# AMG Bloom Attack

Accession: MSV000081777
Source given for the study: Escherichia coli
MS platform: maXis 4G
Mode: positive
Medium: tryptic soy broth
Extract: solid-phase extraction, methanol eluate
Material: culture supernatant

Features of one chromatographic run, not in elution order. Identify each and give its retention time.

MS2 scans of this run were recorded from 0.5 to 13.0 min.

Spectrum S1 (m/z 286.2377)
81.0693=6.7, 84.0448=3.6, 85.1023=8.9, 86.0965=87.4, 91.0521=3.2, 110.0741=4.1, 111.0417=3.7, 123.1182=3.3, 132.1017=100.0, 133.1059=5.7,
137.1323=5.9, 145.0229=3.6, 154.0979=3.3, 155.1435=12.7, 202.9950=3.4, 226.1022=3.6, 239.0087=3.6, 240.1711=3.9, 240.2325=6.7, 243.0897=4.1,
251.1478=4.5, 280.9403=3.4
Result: Likely formula C16H31NO3 ([M+H]+, ion C16H32NO3+). Likely class: Carboxylic acids and derivatives. Estimated probability 0.94. RT 4.5 min.
Peak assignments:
m/z 240.2325 C15H30NO+ (loss of CH2O2)
m/z 155.1435 C10H19O+
m/z 137.1323 C10H17+
m/z 132.1017 C6H14NO2+
m/z 86.0965 C5H12N+
m/z 85.1023 C6H13+
m/z 81.0693 C6H9+
Ranked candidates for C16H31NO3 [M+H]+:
Leu-C10:0, CCCCCCCCCC(=O)NC(CC(C)C)C(=O)O, p=0.30
2-(decanoylamino)-3-methylpentanoic acid, CCCCCCCCCC(=O)NC(C(=O)O)C(C)CC (in silico), p=0.06
2-(decanoylamino)hexanoic acid, CCCCCCCCCC(=O)NC(CCCC)C(=O)O, p=0.06
something else, p=0.58

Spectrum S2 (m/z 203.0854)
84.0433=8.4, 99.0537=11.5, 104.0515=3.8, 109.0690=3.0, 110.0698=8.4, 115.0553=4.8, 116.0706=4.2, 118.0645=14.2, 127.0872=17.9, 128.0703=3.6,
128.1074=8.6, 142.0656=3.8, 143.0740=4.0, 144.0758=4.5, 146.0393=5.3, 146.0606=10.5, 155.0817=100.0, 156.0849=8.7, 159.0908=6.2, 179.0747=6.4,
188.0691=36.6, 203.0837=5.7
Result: Likely formula C8H14N2O2S ([M+H]+, ion C8H15N2O2S+). Estimated probability 0.96. RT 1.1 min.
Peak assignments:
m/z 203.0837 C8H15N2O2S+ (precursor)
m/z 155.0817 C7H11N2O2+ (loss of CH4S)
m/z 128.1074 C7H14NO+ (loss of CHNOS)
m/z 127.0872 C6H11N2O+ (loss of C2H4OS)
m/z 118.0645 C8H8N+ (loss of H7NO2S)
m/z 116.0706 C5H10NO2+ (loss of C3H5NS)
m/z 99.0537 C4H7N2O+
m/z 84.0433 C4H6NO+

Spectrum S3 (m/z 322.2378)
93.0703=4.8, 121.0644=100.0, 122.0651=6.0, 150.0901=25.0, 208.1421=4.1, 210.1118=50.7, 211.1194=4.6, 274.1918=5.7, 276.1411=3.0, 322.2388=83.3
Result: Likely formula C19H31NO3 ([M+H]+, ion C19H32NO3+). Estimated probability 0.93. RT 3.2 min.
Peak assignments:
m/z 322.2388 C19H32NO3+ (precursor)
m/z 210.1118 C11H16NO3+
m/z 150.0901 C9H12NO+
m/z 121.0644 C8H9O+
m/z 93.0703 C7H9+

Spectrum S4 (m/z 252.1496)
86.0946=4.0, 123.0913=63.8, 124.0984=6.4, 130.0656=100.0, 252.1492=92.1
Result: Likely formula C16H17N3 ([M+H]+, ion C16H18N3+). Likely class: Indoles and derivatives. Estimated probability 0.97. RT 3.4 min.
Peak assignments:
m/z 252.1492 C16H18N3+ (precursor)
m/z 130.0656 C9H8N+
m/z 123.0913 C7H11N2+

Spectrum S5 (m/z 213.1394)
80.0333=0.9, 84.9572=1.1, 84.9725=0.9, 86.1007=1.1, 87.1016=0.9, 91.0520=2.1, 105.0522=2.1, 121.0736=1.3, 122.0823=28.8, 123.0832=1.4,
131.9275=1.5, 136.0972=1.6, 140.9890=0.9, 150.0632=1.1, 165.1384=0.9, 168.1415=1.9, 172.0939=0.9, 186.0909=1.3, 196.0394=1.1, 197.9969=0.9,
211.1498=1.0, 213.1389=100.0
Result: Likely formula C14H16N2 ([M+H]+, ion C14H17N2+). Estimated probability 0.91. RT 3.6 min.
